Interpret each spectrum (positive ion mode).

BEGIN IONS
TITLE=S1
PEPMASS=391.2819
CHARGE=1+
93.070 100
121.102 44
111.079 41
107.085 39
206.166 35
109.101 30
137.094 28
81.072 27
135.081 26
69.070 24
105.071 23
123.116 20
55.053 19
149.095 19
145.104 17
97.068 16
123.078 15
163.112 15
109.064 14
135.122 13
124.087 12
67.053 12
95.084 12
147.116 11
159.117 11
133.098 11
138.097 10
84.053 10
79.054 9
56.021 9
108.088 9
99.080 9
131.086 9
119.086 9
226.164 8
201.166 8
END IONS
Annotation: Tentative composition C24H39O4+. Confidence 0.79. tR 149 s.
Peak assignments: 55.053 = C4H7+; 69.070 = C5H9+; 79.054 = C6H7+; 93.070 = C7H9+; 95.084 = C7H11+; 99.080 = C6H11O+; 105.071 = C8H9+; 107.085 = C8H11+; 109.064 = C7H9O+; 109.101 = C8H13+; 111.079 = C7H11O+; 119.086 = C9H11+; 121.102 = C9H13+; 123.116 = C9H15+; 131.086 = C10H11+; 135.081 = C9H11O+; 137.094 = C9H13O+; 147.116 = C11H15+; 149.095 = C10H13O+; 159.117 = C12H15+; 163.112 = C11H15O+

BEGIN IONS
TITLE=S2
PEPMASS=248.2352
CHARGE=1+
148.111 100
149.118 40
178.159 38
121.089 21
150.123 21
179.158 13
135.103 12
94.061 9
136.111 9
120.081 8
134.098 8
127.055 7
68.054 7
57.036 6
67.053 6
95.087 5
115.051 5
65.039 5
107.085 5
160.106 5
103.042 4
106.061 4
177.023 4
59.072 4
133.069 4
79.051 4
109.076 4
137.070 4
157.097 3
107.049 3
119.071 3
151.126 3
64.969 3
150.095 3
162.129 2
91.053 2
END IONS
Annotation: Ion formula C17H30N+; adduct and structure open. Confidence 0.99. tR 147 s.
Peak assignments: 65.039 = C5H5+; 67.053 = C5H7+; 95.087 = C7H11+; 107.085 = C8H11+; 120.081 = C8H10N+; 136.111 = C9H14N+; 148.111 = C10H14N+; 178.159 = C12H20N+ (loss of C5H10)

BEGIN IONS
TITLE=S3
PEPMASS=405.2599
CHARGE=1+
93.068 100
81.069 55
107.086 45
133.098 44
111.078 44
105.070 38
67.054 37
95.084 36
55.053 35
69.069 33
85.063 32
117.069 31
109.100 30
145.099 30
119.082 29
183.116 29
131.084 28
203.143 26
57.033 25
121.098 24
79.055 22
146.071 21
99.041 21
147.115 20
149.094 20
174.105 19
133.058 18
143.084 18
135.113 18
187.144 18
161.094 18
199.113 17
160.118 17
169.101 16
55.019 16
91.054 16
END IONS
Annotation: Tentative composition C24H37O5+. Confidence 0.85. tR 165 s.
Peak assignments: 55.019 = C3H3O+; 55.053 = C4H7+; 57.033 = C3H5O+; 67.054 = C5H7+; 69.069 = C5H9+; 79.055 = C6H7+; 81.069 = C6H9+; 91.054 = C7H7+; 93.068 = C7H9+; 95.084 = C7H11+; 105.070 = C8H9+; 107.086 = C8H11+; 109.100 = C8H13+; 117.069 = C9H9+; 169.101 = C13H13+; 183.116 = C14H15+; 199.113 = C14H15O+; 203.143 = C14H19O+

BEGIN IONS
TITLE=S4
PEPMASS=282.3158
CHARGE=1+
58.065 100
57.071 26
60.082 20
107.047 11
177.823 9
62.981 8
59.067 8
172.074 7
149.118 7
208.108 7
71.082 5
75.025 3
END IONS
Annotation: Ion formula C19H40N+; adduct and structure open. Confidence 0.98. tR 337 s.
Peak assignments: 57.071 = C4H9+; 58.065 = C3H8N+; 60.082 = C3H10N+

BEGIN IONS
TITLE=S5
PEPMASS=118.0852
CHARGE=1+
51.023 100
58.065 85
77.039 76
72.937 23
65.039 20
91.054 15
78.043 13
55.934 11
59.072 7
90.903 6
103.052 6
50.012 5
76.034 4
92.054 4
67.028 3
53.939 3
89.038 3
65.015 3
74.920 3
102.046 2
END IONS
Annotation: Ion formula C5H12NO2+; adduct and structure open. Confidence 1.00. tR 26 s.
Peak assignments: 51.023 = C4H3+ (loss of CH9NO2); 58.065 = C3H8N+ (loss of C2H4O2); 65.039 = C5H5+ (loss of 2 H2O + NH3)

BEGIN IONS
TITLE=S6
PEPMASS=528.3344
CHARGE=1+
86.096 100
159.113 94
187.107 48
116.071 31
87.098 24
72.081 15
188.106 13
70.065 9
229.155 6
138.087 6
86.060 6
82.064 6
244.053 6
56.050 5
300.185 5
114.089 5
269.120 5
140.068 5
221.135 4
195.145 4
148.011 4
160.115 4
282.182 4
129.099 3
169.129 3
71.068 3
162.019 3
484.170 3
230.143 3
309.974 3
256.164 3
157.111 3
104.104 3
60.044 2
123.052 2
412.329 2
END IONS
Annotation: Ion C25H46N5O7+, likely [M+H]+ of C25H45N5O7; structure open. Confidence 0.96. tR 84 s.
Peak assignments: 56.050 = C3H6N+; 70.065 = C4H8N+; 72.081 = C4H10N+; 82.064 = C5H8N+; 86.060 = C4H8NO+; 86.096 = C5H12N+; 116.071 = C5H10NO2+; 138.087 = C3H12N3O3+; 159.113 = C7H15N2O2+; 187.107 = C8H15N2O3+; 229.155 = C11H21N2O3+; 300.185 = C9H26N5O6+

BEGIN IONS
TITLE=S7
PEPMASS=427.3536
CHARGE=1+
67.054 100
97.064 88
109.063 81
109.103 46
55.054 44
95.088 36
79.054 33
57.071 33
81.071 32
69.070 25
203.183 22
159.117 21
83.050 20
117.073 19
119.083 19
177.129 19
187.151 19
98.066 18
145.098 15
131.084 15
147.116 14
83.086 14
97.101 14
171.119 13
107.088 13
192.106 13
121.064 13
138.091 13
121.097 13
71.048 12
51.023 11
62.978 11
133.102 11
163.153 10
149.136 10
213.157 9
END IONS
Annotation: Ion C29H47O2+, likely [M+H]+ of C29H46O2; structure open. Confidence 0.92. tR 282 s.
Peak assignments: 51.023 = C4H3+; 55.054 = C4H7+; 67.054 = C5H7+; 69.070 = C5H9+; 71.048 = C4H7O+; 79.054 = C6H7+; 81.071 = C6H9+; 83.050 = C5H7O+; 83.086 = C6H11+; 97.064 = C6H9O+; 97.101 = C7H13+; 109.063 = C7H9O+; 121.064 = C8H9O+; 131.084 = C10H11+; 133.102 = C10H13+; 147.116 = C11H15+; 159.117 = C12H15+; 177.129 = C12H17O+
Structure candidates for C29H46O2 [M+H]+, most likely first: CCC(C=CC(C)C1CCC2C3CCC4=CC(=O)CCC4(C)C3CCC12C)C(C)CO: 0.07; C=CC(O)(CCC(C)C1CCC2C3CCC4=CC(=O)CCC4(C)C3CCC12C)C(C)C: 0.04; something else: 0.89

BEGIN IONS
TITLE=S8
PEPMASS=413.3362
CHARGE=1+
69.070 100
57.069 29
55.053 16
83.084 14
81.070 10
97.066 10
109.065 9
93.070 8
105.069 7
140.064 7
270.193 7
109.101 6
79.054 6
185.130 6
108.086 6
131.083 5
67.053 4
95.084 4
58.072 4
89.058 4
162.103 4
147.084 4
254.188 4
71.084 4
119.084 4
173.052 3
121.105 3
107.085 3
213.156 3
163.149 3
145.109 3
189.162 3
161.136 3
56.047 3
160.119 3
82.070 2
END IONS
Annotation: Ion C28H45O2+, likely [M+H]+ of C28H44O2; structure open. Confidence 0.90. tR 269 s.
Peak assignments: 55.053 = C4H7+; 57.069 = C4H9+; 67.053 = C5H7+; 69.070 = C5H9+; 79.054 = C6H7+; 81.070 = C6H9+; 83.084 = C6H11+; 93.070 = C7H9+; 105.069 = C8H9+; 109.065 = C7H9O+; 109.101 = C8H13+

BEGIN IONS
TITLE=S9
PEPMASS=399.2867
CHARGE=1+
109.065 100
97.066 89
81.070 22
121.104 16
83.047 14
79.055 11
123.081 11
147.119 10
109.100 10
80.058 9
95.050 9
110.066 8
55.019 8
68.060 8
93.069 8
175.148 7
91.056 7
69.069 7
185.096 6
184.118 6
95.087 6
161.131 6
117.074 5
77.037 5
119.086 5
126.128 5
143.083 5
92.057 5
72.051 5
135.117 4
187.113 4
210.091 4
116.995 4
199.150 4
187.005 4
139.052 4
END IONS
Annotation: Ion C26H39O3+, likely [M+H]+ of C26H38O3; structure open. Likely class: Steroids and steroid derivatives. Confidence 0.96. tR 230 s.
Peak assignments: 55.019 = C3H3O+; 69.069 = C5H9+; 77.037 = C6H5+; 79.055 = C6H7+; 81.070 = C6H9+; 93.069 = C7H9+; 95.050 = C6H7O+; 95.087 = C7H11+; 109.065 = C7H9O+; 109.100 = C8H13+; 119.086 = C9H11+; 123.081 = C8H11O+; 135.117 = C10H15+; 161.131 = C12H17+; 175.148 = C13H19+; 185.096 = C13H13O+; 199.150 = C15H19+
Structure candidates for C26H38O3 [M+H]+, most likely first: Testosterone hexahydrobenzoate, CC12CCC(=O)C=C1CCC1C2CCC2(C)C(OC(=O)C3CCCCC3)CCC12: 0.07; C=CCCCC1CC2=CC(=O)CCC2(C)C2CCC3(C)C(OC(C)=O)CCC3C12: 0.07; CCCCC1CC2=CC(=O)CCC2(C)C2CCC3(C)C(CCC34CCC(=O)O4)C12: 0.05; something else: 0.81

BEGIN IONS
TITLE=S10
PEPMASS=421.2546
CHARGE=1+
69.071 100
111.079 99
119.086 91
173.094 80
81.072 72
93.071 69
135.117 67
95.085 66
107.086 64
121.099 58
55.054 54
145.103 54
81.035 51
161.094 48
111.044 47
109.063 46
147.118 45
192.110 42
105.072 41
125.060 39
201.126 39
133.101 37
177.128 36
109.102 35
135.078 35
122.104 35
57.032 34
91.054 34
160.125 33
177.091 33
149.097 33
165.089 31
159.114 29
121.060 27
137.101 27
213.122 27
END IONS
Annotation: C24H37O6+ fits the precursor and fragments; [M+H]+ of C24H36O6. Structure not assigned. tR 146 s.
Peak assignments: 55.054 = C4H7+; 69.071 = C5H9+; 81.035 = C5H5O+; 91.054 = C7H7+; 93.071 = C7H9+; 95.085 = C7H11+; 107.086 = C8H11+; 109.102 = C8H13+; 111.044 = C6H7O2+; 111.079 = C7H11O+; 119.086 = C9H11+; 125.060 = C7H9O2+; 133.101 = C10H13+; 135.117 = C10H15+; 147.118 = C11H15+; 149.097 = C10H13O+; 177.091 = C11H13O2+; 177.128 = C12H17O+; 201.126 = C14H17O+

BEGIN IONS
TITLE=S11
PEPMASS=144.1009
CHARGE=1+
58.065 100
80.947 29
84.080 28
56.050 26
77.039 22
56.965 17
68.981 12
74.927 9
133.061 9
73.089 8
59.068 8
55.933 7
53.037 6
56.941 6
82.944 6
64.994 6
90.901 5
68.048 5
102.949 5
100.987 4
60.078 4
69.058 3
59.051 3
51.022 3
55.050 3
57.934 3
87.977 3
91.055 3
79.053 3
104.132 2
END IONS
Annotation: Ion formula C7H14NO2+; adduct and structure open. Confidence 0.92. tR 19 s.
Peak assignments: 53.037 = C4H5+ (loss of C3H9NO2); 56.050 = C3H6N+ (loss of C4H8O2); 58.065 = C3H8N+ (loss of C4H6O2); 77.039 = C6H5+ (loss of CH9NO2); 84.080 = C5H10N+ (loss of C2H4O2)

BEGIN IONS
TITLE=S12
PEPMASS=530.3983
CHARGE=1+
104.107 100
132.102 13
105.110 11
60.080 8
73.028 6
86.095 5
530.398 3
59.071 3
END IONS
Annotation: Ion formula C29H56NO7+; adduct and structure open. Confidence 0.99. tR 226 s.
Peak assignments: 60.080 = C3H10N+; 73.028 = C3H5O2+; 86.095 = C5H12N+; 104.107 = C5H14NO+; 132.102 = C6H14NO2+; 530.398 = precursor
Structure candidates for C29H55NO7 [M+H]+, most likely first: CCCCCCCCCC=CCCCCCCCC(=O)OCC(O)COC(OCC[N+](C)(C)C)C(=O)[O-]: 0.25; something else: 0.75

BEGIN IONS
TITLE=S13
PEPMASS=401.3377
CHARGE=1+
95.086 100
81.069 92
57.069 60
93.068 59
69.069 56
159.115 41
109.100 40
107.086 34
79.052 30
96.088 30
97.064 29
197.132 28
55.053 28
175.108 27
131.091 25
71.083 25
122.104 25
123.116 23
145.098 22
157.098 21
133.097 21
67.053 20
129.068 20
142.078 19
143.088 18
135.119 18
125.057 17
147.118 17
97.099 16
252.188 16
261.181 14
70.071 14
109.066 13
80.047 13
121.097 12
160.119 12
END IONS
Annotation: Ion formula C27H45O2+; adduct and structure open. Likely class: Steroids and steroid derivatives. Confidence 1.00. tR 269 s.
Peak assignments: 55.053 = C4H7+; 57.069 = C4H9+; 67.053 = C5H7+; 69.069 = C5H9+; 81.069 = C6H9+; 95.086 = C7H11+; 97.064 = C6H9O+; 107.086 = C8H11+; 109.066 = C7H9O+; 109.100 = C8H13+; 123.116 = C9H15+; 147.118 = C11H15+; 197.132 = C15H17+
Structure candidates for C27H44O2 [M+H]+, most likely first: alfacalcidol, C=C1C(=CC=C2CCCC3(C)C2CCC3C(C)CCCC(C)C)CC(O)CC1O: 0.40; CC(C)CCCC(C)C1CCC2C3CC(O)C4=CC(=O)CCC4(C)C3CCC12C: 0.17; 7-Dehydrocholesterol 5,6-oxide, CC(C)CCCC(C)C1CCC2C3=CC4OC45CC(O)CCC5(C)C3CCC21C: 0.05; 7-Oxocholesterol, CC(C)CCCC(C)C1CCC2C3C(=O)C=C4CC(O)CCC4(C)C3CCC12C: 0.04; C=C1CC(O)C(O)CC1=CC=C1CCCC2(C)C1CCC2C(C)CCCC(C)C: 0.04; something else: 0.30

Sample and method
Study organism: Marine sponges, algae and tunicates
Study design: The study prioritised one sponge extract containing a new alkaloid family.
This injection: material: marine sponge n-BuOH extract; extract: n-BuOH partition of EtOH extract; method: UPLC-QTOF MS/MS, Agilent 6545
Study: Marine Specimens Lab
